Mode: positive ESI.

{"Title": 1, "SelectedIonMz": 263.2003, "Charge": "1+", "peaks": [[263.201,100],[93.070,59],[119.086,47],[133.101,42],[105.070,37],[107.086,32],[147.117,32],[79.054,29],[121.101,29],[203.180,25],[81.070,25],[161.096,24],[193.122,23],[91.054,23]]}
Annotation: Composition C17H27O2+; not identified further. Estimated probability 1.00. RT = 5.8 min.
Peak assignments: 79.054: C6H7+; 81.070: C6H9+; 91.054: C7H7+; 93.070: C7H9+; 105.070: C8H9+; 107.086: C8H11+; 119.086: C9H11+; 121.101: C9H13+; 133.101: C10H13+; 147.117: C11H15+; 161.096: C11H13O+; 193.122: C12H17O2+ (loss of C5H10); 203.180: C15H23+ (loss of C2H4O2); 263.201: precursor

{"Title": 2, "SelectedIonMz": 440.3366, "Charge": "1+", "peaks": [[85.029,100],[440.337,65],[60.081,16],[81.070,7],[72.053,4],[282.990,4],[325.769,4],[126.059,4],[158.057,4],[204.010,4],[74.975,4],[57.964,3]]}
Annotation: Lipid: CAR 18:2;O (C25H45NO5, [M+H]+). RT = 5.8 min.
Peak assignments: 60.081: C3H10N+; 81.070: C6H9+; 85.029: C4H5O2+; 440.337: precursor

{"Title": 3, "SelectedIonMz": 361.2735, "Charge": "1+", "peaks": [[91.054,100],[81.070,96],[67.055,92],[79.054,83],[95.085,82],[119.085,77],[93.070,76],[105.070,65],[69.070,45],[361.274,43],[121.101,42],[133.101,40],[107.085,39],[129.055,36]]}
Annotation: Composition C23H37O3+; not identified further. Estimated probability 1.00. RT = 5.9 min.
Peak assignments: 67.055: C5H7+; 69.070: C5H9+; 79.054: C6H7+; 81.070: C6H9+; 91.054: C7H7+; 93.070: C7H9+; 95.085: C7H11+; 105.070: C8H9+; 107.085: C8H11+; 119.085: C9H11+; 121.101: C9H13+; 129.055: C6H9O3+; 133.101: C10H13+; 361.274: precursor

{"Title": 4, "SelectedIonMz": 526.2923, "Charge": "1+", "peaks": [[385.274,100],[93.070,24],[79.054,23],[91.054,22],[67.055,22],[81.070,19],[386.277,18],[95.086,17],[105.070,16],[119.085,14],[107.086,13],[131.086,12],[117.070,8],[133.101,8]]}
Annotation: [M+H]+ of LPE 22:6, C27H44NO7P (rule-based lipid annotation). Double-bond position and branching are not determined. RT = 5.9 min.
Peak assignments: 67.055: C5H7+; 79.054: C6H7+; 81.070: C6H9+; 91.054: C7H7+; 93.070: C7H9+; 95.086: C7H11+; 105.070: C8H9+; 107.086: C8H11+; 117.070: C9H9+; 119.085: C9H11+; 131.086: C10H11+; 133.101: C10H13+; 385.274: C25H37O3+

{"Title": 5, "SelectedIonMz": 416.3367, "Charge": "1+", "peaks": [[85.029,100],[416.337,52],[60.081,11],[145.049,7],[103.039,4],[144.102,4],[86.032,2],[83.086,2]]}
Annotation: Level 3: CAR 16:0;O | C23H45NO5 | [M+H]+. RT = 6.0 min.
Peak assignments: 60.081: C3H10N+; 85.029: C4H5O2+; 103.039: C4H7O3+; 144.102: C7H14NO2+; 145.049: C6H9O4+; 416.337: precursor

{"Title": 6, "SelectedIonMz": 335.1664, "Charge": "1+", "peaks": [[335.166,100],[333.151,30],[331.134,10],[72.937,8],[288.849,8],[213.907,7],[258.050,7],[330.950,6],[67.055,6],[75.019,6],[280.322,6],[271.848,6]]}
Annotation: No annotation. RT = 6.0 min

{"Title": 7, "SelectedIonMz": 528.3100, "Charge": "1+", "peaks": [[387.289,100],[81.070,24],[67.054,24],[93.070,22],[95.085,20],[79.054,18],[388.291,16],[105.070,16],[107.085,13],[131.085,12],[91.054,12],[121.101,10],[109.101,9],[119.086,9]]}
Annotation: lysophosphatidylethanolamine; LPE 22:5; C27H46NO7P; [M+H]+. RT = 6.1 min.
Peak assignments: 67.054: C5H7+; 79.054: C6H7+; 81.070: C6H9+; 91.054: C7H7+; 93.070: C7H9+; 95.085: C7H11+; 105.070: C8H9+; 107.085: C8H11+; 109.101: C8H13+; 119.086: C9H11+; 121.101: C9H13+; 131.085: C10H11+; 387.289: C25H39O3+

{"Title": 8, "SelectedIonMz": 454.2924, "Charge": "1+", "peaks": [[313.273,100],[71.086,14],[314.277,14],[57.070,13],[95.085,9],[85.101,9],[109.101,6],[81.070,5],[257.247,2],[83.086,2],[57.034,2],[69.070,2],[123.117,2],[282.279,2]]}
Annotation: LPE 16:0, C21H44NO7P, [M+H]+; lysophosphatidylethanolamine by its class-specific fragments. RT = 6.1 min.
Peak assignments: 57.070: C4H9+; 71.086: C5H11+; 81.070: C6H9+; 85.101: C6H13+; 95.085: C7H11+; 109.101: C8H13+; 313.273: C19H37O3+

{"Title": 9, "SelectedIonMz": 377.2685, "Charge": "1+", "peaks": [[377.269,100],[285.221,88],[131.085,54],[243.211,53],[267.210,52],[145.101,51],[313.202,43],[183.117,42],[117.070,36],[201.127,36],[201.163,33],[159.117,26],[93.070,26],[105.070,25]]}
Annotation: Composition C23H37O4+; not identified further. Estimated probability 0.99. RT = 6.1 min.
Peak assignments: 93.070: C7H9+; 105.070: C8H9+; 117.070: C9H9+; 131.085: C10H11+; 145.101: C11H13+; 159.117: C12H15+; 183.117: C14H15+; 201.127: C14H17O+; 201.163: C15H21+; 243.211: C18H27+; 267.210: C20H27+; 285.221: C20H29O+ (loss of C3H8O3); 377.269: precursor

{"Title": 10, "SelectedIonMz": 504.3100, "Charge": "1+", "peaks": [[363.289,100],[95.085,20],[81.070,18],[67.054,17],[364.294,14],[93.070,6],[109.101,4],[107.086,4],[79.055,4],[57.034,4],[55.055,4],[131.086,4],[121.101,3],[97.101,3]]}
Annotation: [M+H]+ of LPE 20:3, C25H46NO7P (rule-based lipid annotation). RT = 6.1 min.
Peak assignments: 67.054: C5H7+; 79.055: C6H7+; 81.070: C6H9+; 93.070: C7H9+; 95.085: C7H11+; 107.086: C8H11+; 109.101: C8H13+; 363.289: C23H39O3+

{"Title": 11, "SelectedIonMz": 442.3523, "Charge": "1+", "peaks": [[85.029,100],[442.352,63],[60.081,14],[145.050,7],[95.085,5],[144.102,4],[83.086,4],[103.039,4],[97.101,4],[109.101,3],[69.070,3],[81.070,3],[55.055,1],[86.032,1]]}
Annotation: [M+H]+ of CAR 18:1;O, C25H47NO5 (rule-based lipid annotation). RT = 6.2 min.
Peak assignments: 60.081: C3H10N+; 83.086: C6H11+; 85.029: C4H5O2+; 95.085: C7H11+; 144.102: C7H14NO2+; 145.050: C6H9O4+; 442.352: precursor

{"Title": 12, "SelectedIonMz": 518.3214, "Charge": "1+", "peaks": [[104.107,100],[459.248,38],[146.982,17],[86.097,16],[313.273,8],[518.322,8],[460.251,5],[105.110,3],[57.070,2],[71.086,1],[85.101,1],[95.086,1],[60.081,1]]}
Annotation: LPC 16:0, C24H50NO7P, [M+Na]+ (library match). RT = 6.2 min.
Peak assignments: 57.070: C4H9+; 60.081: C3H10N+; 71.086: C5H11+; 86.097: C5H12N+; 95.086: C7H11+; 104.107: C5H14NO+; 146.982: C2H5NaO4P+; 313.273: C19H37O3+; 459.248: C21H41NaO7P+ (loss of C3H9N); 518.322: precursor

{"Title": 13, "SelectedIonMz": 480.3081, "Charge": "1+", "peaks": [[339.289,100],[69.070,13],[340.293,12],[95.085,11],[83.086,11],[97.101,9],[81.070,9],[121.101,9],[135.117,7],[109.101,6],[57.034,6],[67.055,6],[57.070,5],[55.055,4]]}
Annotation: [M+H]+ of LPE 18:1, C23H46NO7P (rule-based lipid annotation). RT = 6.2 min.
Peak assignments: 55.055: C4H7+; 57.034: C3H5O+; 57.070: C4H9+; 67.055: C5H7+; 69.070: C5H9+; 81.070: C6H9+; 83.086: C6H11+; 95.085: C7H11+; 97.101: C7H13+; 109.101: C8H13+; 121.101: C9H13+; 135.117: C10H15+; 339.289: C21H39O3+

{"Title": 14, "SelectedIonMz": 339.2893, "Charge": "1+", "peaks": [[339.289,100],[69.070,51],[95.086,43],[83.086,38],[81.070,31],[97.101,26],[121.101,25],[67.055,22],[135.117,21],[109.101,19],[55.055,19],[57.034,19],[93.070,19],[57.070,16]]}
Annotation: Composition C21H39O3+; not identified further. Class: Glycerolipids. Estimated probability 1.00. RT = 6.3 min.
Peak assignments: 55.055: C4H7+; 57.034: C3H5O+; 57.070: C4H9+; 67.055: C5H7+; 69.070: C5H9+; 81.070: C6H9+; 83.086: C6H11+; 93.070: C7H9+; 95.086: C7H11+; 97.101: C7H13+; 109.101: C8H13+; 121.101: C9H13+; 135.117: C10H15+; 339.289: precursor

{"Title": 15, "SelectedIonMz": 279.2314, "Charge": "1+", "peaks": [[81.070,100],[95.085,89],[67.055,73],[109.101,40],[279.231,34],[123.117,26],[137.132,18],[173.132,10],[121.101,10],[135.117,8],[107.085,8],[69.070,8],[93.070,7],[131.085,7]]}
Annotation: Composition C18H31O2+; not identified further. Estimated probability 1.00. RT = 6.3 min.
Peak assignments: 67.055: C5H7+; 69.070: C5H9+; 81.070: C6H9+; 93.070: C7H9+; 95.085: C7H11+; 107.085: C8H11+; 109.101: C8H13+; 121.101: C9H13+; 123.117: C9H15+; 131.085: C10H11+; 135.117: C10H15+; 137.132: C10H17+; 279.231: precursor

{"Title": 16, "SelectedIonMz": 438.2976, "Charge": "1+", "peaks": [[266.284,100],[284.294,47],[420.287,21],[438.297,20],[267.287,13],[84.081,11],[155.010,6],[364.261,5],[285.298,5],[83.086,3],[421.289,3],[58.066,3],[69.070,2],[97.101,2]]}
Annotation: Lipid LPE O-16:1 (C21H44NO6P, [M+H]+), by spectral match. RT = 6.4 min.
Peak assignments: 83.086: C6H11+; 84.081: C5H10N+; 97.101: C7H13+; 155.010: C3H8O5P+; 266.284: C18H36N+; 284.294: C18H38NO+; 364.261: C18H39NO4P+ (loss of C3H6O2); 420.287: C21H43NO5P+ (loss of H2O); 438.297: precursor

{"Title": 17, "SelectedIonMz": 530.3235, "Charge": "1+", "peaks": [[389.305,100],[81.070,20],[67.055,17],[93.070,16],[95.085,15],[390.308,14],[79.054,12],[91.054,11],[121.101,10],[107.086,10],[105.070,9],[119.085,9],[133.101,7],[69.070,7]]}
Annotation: LPE 22:4, C27H48NO7P, [M+H]+; lysophosphatidylethanolamine by its class-specific fragments. The chain is known only by its carbons and double bonds. RT = 6.4 min.
Peak assignments: 67.055: C5H7+; 69.070: C5H9+; 79.054: C6H7+; 81.070: C6H9+; 91.054: C7H7+; 93.070: C7H9+; 95.085: C7H11+; 105.070: C8H9+; 107.086: C8H11+; 119.085: C9H11+; 121.101: C9H13+; 133.101: C10H13+; 389.305: C25H41O3+

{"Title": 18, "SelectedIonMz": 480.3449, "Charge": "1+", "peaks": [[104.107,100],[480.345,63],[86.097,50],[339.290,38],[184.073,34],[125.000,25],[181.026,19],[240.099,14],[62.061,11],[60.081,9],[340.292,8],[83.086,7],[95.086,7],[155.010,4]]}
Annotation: Likely formula C24H50NO6P ([M+H]+, ion C24H51NO6P+). Estimated probability 0.93. RT = 6.4 min.
Peak assignments: 60.081: C3H10N+; 62.061: C2H8NO+; 83.086: C6H11+; 86.097: C5H12N+; 95.086: C7H11+; 104.107: C5H14NO+; 125.000: C2H6O4P+; 155.010: C3H8O5P+; 181.026: C5H10O5P+; 184.073: C5H15NO4P+; 240.099: C8H19NO5P+; 339.290: C21H39O3+; 480.345: precursor

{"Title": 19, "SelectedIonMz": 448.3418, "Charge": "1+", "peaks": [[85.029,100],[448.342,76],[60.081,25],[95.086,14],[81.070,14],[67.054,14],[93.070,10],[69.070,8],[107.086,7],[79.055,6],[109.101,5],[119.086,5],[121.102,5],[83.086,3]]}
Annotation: [M+H]+ of CAR 20:4, C27H45NO4; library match, given at the level the spectrum supports. The chain is known only by its carbons and double bonds. RT = 6.5 min.
Peak assignments: 60.081: C3H10N+; 67.054: C5H7+; 69.070: C5H9+; 79.055: C6H7+; 81.070: C6H9+; 83.086: C6H11+; 85.029: C4H5O2+; 93.070: C7H9+; 95.086: C7H11+; 107.086: C8H11+; 109.101: C8H13+; 119.086: C9H11+; 121.102: C9H13+; 448.342: precursor

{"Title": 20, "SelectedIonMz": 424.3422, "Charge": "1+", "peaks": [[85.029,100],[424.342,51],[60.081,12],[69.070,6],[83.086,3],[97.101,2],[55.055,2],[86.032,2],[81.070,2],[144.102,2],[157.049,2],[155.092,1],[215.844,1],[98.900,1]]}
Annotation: Composition C25H46NO4+; not identified further. Estimated probability 1.00. RT = 6.5 min.
Peak assignments: 60.081: C3H10N+; 69.070: C5H9+; 85.029: C4H5O2+; 424.342: precursor

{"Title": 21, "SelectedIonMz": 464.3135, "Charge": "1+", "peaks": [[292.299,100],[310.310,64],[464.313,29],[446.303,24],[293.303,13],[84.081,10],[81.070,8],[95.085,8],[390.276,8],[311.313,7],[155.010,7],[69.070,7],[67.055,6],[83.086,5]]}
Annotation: Likely formula C23H46NO6P ([M+H]+, ion C23H47NO6P+). Class: Glycerophospholipids. Estimated probability 0.98. RT = 6.5 min.
Possible structures for C23H46NO6P [M+H]+ (probability): CCCCCC=CCC=CCCCCCCCCNCCOP(=O)(O)OCC(O)CO (in silico) (13%); none of these (87%)
Peak assignments: 67.055: C5H7+; 69.070: C5H9+; 81.070: C6H9+; 83.086: C6H11+; 84.081: C5H10N+; 95.085: C7H11+; 155.010: C3H8O5P+; 292.299: C20H38N+; 310.310: C20H40NO+; 390.276: C20H41NO4P+ (loss of C3H6O2); 446.303: C23H45NO5P+ (loss of H2O); 464.313: precursor

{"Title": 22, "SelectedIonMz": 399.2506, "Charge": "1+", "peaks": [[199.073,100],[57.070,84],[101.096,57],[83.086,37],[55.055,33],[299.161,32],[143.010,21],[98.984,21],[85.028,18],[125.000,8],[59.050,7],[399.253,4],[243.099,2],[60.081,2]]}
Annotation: Tri(butoxyethyl)phosphate, CCCCOCCOP(=O)(OCCOCCCC)OCCOCCCC; C18H39O7P, [M+H]+. No standard was run. Class: Organic phosphoric acids and derivatives. Estimated probability 0.97. RT = 6.5 min.
Possible structures for C18H39O7P [M+H]+ (probability): Tri(butoxyethyl)phosphate, CCCCOCCOP(=O)(OCCOCCCC)OCCOCCCC (97%); none of these (3%)
Peak assignments: 55.055: C4H7+; 57.070: C4H9+ (*CCCC); 59.050: C3H7O+; 83.086: C6H11+; 85.028: C4H5O2+; 98.984: H4O4P+; 101.096: C6H13O+ (*CCOCCCC); 125.000: C2H6O4P+; 143.010: C2H8O5P+; 199.073: C6H16O5P+; 299.161: C12H28O6P+ (*OP(=O)(OCCOCCCC)OCCOCCCC); 399.253: precursor

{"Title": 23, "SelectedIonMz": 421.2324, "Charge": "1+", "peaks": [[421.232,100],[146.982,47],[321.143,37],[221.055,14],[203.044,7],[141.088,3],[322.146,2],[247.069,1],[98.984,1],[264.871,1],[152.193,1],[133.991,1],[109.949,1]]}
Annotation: Likely formula C18H39O7P ([M+Na]+, ion C18H39NaO7P+). Class: Organic phosphoric acids and derivatives. Estimated probability 1.00. RT = 6.5 min.
Possible structures for C18H39O7P [M+Na]+ (probability): Tri(butoxyethyl)phosphate, CCCCOCCOP(=O)(OCCOCCCC)OCCOCCCC (17%); none of these (83%)
Peak assignments: 141.088: C6H14NaO2+; 146.982: C2H5NaO4P+; 203.044: C6H13NaO4P+; 221.055: C6H15NaO5P+; 321.143: C12H27NaO6P+; 421.232: precursor

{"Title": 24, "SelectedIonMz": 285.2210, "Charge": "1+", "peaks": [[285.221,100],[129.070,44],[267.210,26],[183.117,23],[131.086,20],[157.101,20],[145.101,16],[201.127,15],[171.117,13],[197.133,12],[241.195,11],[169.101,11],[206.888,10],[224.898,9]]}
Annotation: Composition C20H29O+; not identified further. Estimated probability 1.00. RT = 6.6 min.
Peak assignments: 129.070: C10H9+; 131.086: C10H11+; 145.101: C11H13+; 157.101: C12H13+; 169.101: C13H13+; 171.117: C13H15+; 183.117: C14H15+; 197.133: C15H17+ (loss of C5H12O); 201.127: C14H17O+ (loss of C6H12); 241.195: C18H25+ (loss of C2H4O); 267.210: C20H27+ (loss of H2O); 285.221: precursor

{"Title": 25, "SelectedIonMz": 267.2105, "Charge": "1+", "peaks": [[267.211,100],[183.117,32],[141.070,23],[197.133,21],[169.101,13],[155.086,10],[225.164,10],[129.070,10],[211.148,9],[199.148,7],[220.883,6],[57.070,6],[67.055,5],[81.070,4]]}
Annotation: Composition C20H27+; not identified further. Estimated probability 0.97. RT = 6.6 min.
Possible structures for C20H28O [M+H-H2O]+ (probability): Dehydroabietal, CC(C)c1ccc2c(c1)CCC1C(C)(C=O)CCCC21C (22%); none of these (78%)
Peak assignments: 57.070: C4H9+; 67.055: C5H7+; 81.070: C6H9+; 129.070: C10H9+; 141.070: C11H9+; 155.086: C12H11+; 169.101: C13H13+ (loss of C7H14); 183.117: C14H15+ (loss of C6H12); 197.133: C15H17+ (loss of C5H10); 199.148: C15H19+ (loss of C5H8); 211.148: C16H19+ (loss of C4H8); 225.164: C17H21+ (loss of C3H6); 267.211: precursor

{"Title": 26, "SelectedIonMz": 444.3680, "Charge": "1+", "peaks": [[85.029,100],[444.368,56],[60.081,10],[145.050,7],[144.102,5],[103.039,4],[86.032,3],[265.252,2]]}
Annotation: Fragments are those of a acylcarnitine. Mass fits CAR 18:0;O, C25H49NO5, as [M+H]+. RT = 6.6 min.
Peak assignments: 60.081: C3H10N+; 85.029: C4H5O2+; 144.102: C7H14NO2+; 145.050: C6H9O4+; 444.368: precursor

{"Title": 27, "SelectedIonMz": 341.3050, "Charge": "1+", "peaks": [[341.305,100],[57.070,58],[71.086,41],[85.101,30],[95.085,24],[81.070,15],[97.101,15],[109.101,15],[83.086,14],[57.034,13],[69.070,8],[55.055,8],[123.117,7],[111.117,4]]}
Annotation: Composition C21H41O3+; not identified further. Estimated probability 1.00. RT = 6.7 min.
Peak assignments: 55.055: C4H7+; 57.034: C3H5O+; 57.070: C4H9+; 69.070: C5H9+; 71.086: C5H11+; 81.070: C6H9+; 83.086: C6H11+; 85.101: C6H13+; 95.085: C7H11+; 97.101: C7H13+; 109.101: C8H13+; 111.117: C8H15+; 123.117: C9H15+; 341.305: precursor

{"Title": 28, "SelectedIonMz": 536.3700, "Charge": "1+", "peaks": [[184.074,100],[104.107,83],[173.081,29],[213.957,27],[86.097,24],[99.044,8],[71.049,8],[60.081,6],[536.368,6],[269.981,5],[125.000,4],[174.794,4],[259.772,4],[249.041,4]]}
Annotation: Level 3: LPC 19:1 | C27H54NO7P | [M+H]+. RT = 6.7 min.
Peak assignments: 60.081: C3H10N+; 71.049: C4H7O+; 86.097: C5H12N+; 99.044: C5H7O2+; 104.107: C5H14NO+; 125.000: C2H6O4P+; 173.081: C8H13O4+; 184.074: C5H15NO4P+; 536.368: precursor

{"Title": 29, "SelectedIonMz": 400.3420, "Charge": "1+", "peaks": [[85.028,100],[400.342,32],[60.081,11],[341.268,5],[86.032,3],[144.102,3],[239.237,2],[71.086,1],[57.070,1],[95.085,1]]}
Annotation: Composition C23H46NO4+; not identified further. Estimated probability 1.00. RT = 6.7 min.
Peak assignments: 60.081: C3H10N+; 85.028: C4H5O2+; 341.268: C20H37O4+ (loss of C3H9N); 400.342: precursor

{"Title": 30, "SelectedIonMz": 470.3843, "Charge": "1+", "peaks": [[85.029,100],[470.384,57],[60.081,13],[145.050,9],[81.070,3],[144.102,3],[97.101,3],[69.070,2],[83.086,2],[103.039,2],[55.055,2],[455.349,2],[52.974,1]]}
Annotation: [M+H]+ of CAR 20:1;O, C27H51NO5 (rule-based lipid annotation). RT = 6.8 min.
Peak assignments: 60.081: C3H10N+; 85.029: C4H5O2+; 145.050: C6H9O4+; 470.384: precursor

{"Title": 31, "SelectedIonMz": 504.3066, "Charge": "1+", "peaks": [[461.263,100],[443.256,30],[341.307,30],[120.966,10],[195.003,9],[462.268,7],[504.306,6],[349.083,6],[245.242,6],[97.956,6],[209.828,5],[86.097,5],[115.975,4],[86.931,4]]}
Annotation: [M+Na]+ of LPE 18:0, C23H48NO7P; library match, given at the level the spectrum supports. RT = 6.8 min.
Peak assignments: 195.003: C3H9NaO6P+; 461.263: C21H43NaO7P+ (loss of C2H5N); 504.306: precursor

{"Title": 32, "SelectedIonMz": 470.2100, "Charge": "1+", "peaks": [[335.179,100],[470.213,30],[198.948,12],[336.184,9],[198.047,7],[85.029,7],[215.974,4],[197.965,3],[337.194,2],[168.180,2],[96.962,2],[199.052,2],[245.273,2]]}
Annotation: Unknown. RT = 6.8 min

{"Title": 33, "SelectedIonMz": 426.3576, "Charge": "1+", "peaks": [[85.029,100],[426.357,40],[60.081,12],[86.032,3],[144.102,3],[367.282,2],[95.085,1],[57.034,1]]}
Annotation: Composition C25H48NO4+; not identified further. Class: Fatty Acyls. Estimated probability 1.00. RT = 6.9 min.
Peak assignments: 60.081: C3H10N+; 85.029: C4H5O2+; 426.357: precursor

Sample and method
Source: Mus musculus
MS platform: Q Exactive
Study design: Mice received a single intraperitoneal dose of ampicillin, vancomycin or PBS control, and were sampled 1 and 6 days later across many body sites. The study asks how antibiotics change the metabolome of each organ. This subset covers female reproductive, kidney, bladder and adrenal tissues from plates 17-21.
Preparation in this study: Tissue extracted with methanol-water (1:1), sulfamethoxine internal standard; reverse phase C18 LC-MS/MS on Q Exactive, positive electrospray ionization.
Extract: methanol-water (1:1)
Method: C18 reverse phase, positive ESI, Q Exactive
Sex: female
Material: uterus
Study: ABX 3D Mouse Plates 17-21
Keywords: Antibiotics, mouse models
Repository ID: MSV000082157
